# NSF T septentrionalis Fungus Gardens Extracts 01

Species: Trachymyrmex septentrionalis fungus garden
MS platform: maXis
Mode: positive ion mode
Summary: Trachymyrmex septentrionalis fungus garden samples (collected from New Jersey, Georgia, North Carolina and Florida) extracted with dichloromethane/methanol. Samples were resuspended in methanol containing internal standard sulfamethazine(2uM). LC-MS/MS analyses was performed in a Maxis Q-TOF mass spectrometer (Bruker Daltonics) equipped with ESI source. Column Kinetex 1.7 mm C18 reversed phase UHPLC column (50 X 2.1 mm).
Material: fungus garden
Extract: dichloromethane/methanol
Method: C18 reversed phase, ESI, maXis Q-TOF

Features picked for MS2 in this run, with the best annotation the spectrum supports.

dict(spectrum_id="F1", selected_ion_mz=442.3157, charge_state="1+", rt_sec=418, masses=[178.896, 184.064, 184.128, 185.060, 186.076, 187.079, 192.181, 196.009, 201.125, 203.073, 221.119, 247.007, 265.252, 270.935, 281.255, 283.284, 300.828, 332.057, 352.263, 361.203, 365.152, 370.300, 378.299, 379.293, 381.274, 386.324, 396.273, 396.308, 397.313, 398.292, 406.296, 414.318, 424.301, 425.312, 440.254, 442.313], heights=[69, 123, 59, 118, 1000, 109, 66, 61, 71, 144, 53, 60, 128, 69, 78, 61, 55, 53, 67, 53, 57, 80, 115, 55, 58, 63, 68, 159, 72, 61, 260, 216, 391, 59, 53, 102], assignment=["", "", "", "C12H9O2+", "C8H12NO4+", "", "", "", "", "", "", "", "C18H33O+", "", "", "", "", "", "C24H34NO+ (loss of H10O5)", "", "", "", "C23H40NO3+ (loss of CH2O2 + H2O)", "", "", "C22H44NO4+ (loss of C2O2)", "C22H38NO5+ (loss of C2H6O)", "", "", "", "C24H40NO4+ (loss of 2 H2O)", "", "", "", "", "C24H44NO6+ precursor"])
-> Composition C24H44NO6+; not identified further. (p = 0.91)

dict(spectrum_id="F2", selected_ion_mz=673.3783, charge_state="1+", rt_sec=428, masses=[173.080, 174.089, 211.132, 212.133, 217.106, 221.079, 226.940, 229.148, 255.158, 256.161, 269.253, 273.167, 301.130, 314.944, 315.204, 327.140, 327.238, 339.171, 345.153, 346.154, 357.183, 401.219, 402.216, 402.246, 425.096, 445.236, 448.173, 454.203, 532.272, 555.280, 591.230, 597.385, 629.365, 630.353, 671.316, 673.374], heights=[320, 173, 566, 75, 366, 243, 73, 156, 1000, 224, 86, 228, 89, 68, 115, 71, 71, 132, 385, 169, 118, 786, 161, 80, 68, 220, 132, 92, 74, 108, 79, 104, 201, 77, 81, 347], assignment=["C8H13O4+", "", "C12H19O3+", "", "C10H17O5+", "", "", "", "C14H23O4+", "", "", "", "", "", "", "", "", "", "C16H25O8+", "", "C25H25O2+", "", "", "", "", "", "", "", "", "C28H43O11+", "", "", "", "", "", "C34H57O13+ precursor"])
-> Composition C34H57O13+; not identified further. Another ion of the same compound would help confirm this. (p = 0.93)

dict(spectrum_id="F3", selected_ion_mz=561.4875, charge_state="1+", rt_sec=488, masses=[175.147, 177.164, 179.179, 189.165, 190.168, 193.159, 203.177, 207.172, 219.208, 220.216, 221.186, 221.223, 235.240, 237.181, 239.142, 245.226, 246.230, 263.237, 264.243, 265.215, 279.233, 293.248, 303.267, 307.264, 335.296, 336.294, 343.295, 377.341, 405.372, 477.398, 525.465, 526.473, 543.475, 544.473, 545.480, 561.489], heights=[131, 75, 75, 122, 96, 65, 94, 77, 103, 63, 70, 200, 87, 151, 74, 1000, 241, 771, 185, 115, 229, 315, 66, 199, 123, 80, 69, 193, 146, 66, 227, 89, 331, 126, 88, 488], assignment=["C13H19+", "C13H21+", "C13H23+", "", "", "C13H21O+", "", "", "", "", "", "", "", "", "C17H19O+", "C18H29+", "", "C18H31O+", "", "C17H29O2+", "", "C19H33O2+", "C21H35O+", "C20H35O2+", "C22H39O2+", "", "", "C25H45O2+", "C27H49O2+", "", "C36H61O2+ (loss of 2 H2O)", "", "C36H63O3+ (loss of H2O)", "", "", "C36H65O4+ precursor"])
-> Composition C36H65O4+; not identified further. (p = 1.00)

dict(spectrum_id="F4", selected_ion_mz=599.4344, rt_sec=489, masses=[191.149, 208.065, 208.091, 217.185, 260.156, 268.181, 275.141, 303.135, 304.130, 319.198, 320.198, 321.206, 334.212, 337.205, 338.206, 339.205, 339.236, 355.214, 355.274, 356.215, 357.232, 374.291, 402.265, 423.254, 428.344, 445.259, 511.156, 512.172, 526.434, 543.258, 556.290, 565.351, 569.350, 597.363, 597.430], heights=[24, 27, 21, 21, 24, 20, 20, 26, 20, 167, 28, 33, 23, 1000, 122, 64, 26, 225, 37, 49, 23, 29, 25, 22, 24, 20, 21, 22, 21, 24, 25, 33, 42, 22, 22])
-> Unknown.

dict(spectrum_id="F5", selected_ion_mz=686.4630, charge_state="1+", rt_sec=534, masses=[205.123, 219.174, 219.222, 231.106, 279.122, 280.128, 281.127, 297.133, 335.182, 336.183, 391.250, 415.181, 427.172, 445.187, 446.188, 447.185, 501.249, 591.526, 607.788], heights=[23, 212, 21, 25, 1000, 161, 34, 50, 226, 56, 24, 61, 50, 710, 156, 44, 25, 21, 21], assignment=["", "C15H23O+", "", "", "C15H19O5+", "", "", "C15H21O6+", "", "", "", "", "", "C24H29O8+", "", "", "", "", ""])
-> C40H64NO8+; most likely C40H60O8 as [M+NH4]+. No structure assigned. Class: Benzene and substituted derivatives. (p = 0.90).
Ranked candidates for C40H60O8 [M+NH4]+: CC(COC=O)(COC(=O)CCc1cc(C(C)(C)C)c(O)c(C(C)(C)C)c1)COC(=O)CCc1cc(C(C)(C)C)c(O)c(C(C)(C)C)c1, p=8%; CC(C)(C)c1cc(CCC(=O)OCC2(COC(=O)CCc3cc(C(C)(C)C)c(O)c(C(C)(C)C)c3)COCOC2)cc(C(C)(C)C)c1O (in silico), p=4%; something else, p=88%

dict(spectrum_id="F6", selected_ion_mz=354.1885, charge_state="1+", rt_sec=541, masses=[187.115, 200.048, 224.148, 225.121, 228.048, 229.044, 233.120, 235.102, 268.079, 269.087, 271.033, 282.086, 284.085, 354.188], heights=[9, 13, 12, 20, 353, 25, 17, 14, 140, 22, 11, 10, 14, 1000], assignment=["", "", "", "", "C13H10NOS+", "", "", "", "C16H14NOS+ (loss of C6H14)", "", "", "", "", "C22H28NOS+ precursor"])
-> Tentative composition C22H28NOS+. (p = 0.61)

dict(spectrum_id="F7", selected_ion_mz=902.5756, charge_state="1+", rt_sec=584, masses=[188.095, 219.181, 220.039, 250.046, 263.238, 268.064, 304.089, 320.269, 599.502, 600.507, 601.508, 618.505, 818.521, 899.600, 900.609], heights=[29, 20, 65, 33, 26, 22, 21, 20, 1000, 356, 61, 22, 22, 45, 55], assignment=["", "", "", "", "", "", "", "", "C39H67O4+", "", "", "", "", "", ""])
-> Composition C47H85NO13P+; not identified further. Class: Glycerophospholipids. (p = 0.98)

dict(spectrum_id="F8", selected_ion_mz=810.5247, charge_state="1+", rt_sec=640, masses=[218.018, 236.029, 237.034, 238.033, 439.228, 535.271, 575.504, 576.506, 597.483, 598.485, 599.497, 600.510, 601.503, 695.461, 696.468, 807.576, 810.523], heights=[25, 1000, 109, 27, 23, 37, 160, 40, 203, 90, 38, 37, 21, 104, 46, 20, 40], assignment=["", "C5H12NNaO6P+", "", "", "", "", "C37H67O4+", "", "", "", "", "", "", "", "", "", "C42H78NNaO10P+ precursor"])
-> C42H78NNaO10P+; most likely C42H78NO10P as [M+Na]+. No structure assigned. Class: Glycerophospholipids. (p = 0.91).
Ranked candidates for C42H78NO10P [M+Na]+: CCCCCC=CCC=CCCCCCCCC(=O)OC(COC(=O)CCCCCCCCCCCCCCC)COP(=O)(O)OCCNC(C)C(=O)O, p=30%; something else, p=70%
